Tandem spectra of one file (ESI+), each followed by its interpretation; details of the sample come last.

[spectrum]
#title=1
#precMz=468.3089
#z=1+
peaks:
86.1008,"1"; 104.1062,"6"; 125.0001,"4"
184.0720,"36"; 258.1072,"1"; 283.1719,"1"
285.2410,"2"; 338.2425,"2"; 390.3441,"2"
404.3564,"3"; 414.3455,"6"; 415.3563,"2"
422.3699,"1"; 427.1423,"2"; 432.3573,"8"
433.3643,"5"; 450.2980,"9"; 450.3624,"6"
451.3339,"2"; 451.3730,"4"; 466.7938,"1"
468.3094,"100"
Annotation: Peaks explained: 450.2980 C22H45NO6P+, 184.0720 C5H15NO4P+. Lipid: LPC 14:0 (C22H46NO7P, [M+H]+). The spectrum gives chain length, not branching or attachment site. Retention 72 s.

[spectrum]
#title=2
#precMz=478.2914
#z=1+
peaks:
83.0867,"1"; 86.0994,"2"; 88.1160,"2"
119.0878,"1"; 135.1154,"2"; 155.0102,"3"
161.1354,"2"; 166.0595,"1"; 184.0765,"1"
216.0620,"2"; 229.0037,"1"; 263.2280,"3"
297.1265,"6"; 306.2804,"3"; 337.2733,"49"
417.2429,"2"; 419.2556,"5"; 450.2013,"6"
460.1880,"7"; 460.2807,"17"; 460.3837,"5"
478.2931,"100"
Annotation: Fragments are those of a lysophosphatidylethanolamine. Mass fits LPE 18:2, C23H44NO7P, as [M+H]+. Retention 92 s.

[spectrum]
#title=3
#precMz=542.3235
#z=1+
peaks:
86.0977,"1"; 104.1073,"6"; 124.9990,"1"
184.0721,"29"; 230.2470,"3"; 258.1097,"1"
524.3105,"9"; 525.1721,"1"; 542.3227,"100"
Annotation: Level 3: LPC 20:5 | C28H48NO7P | [M+H]+. The chain is known only by its carbons and double bonds. Retention 62 s.

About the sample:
Species: Homo sapiens
Preparation in this study: Serum lipid extraction.
Clinical group: benign multiple sclerosis
Method: LC-QTOF positive mode
Material: serum
Data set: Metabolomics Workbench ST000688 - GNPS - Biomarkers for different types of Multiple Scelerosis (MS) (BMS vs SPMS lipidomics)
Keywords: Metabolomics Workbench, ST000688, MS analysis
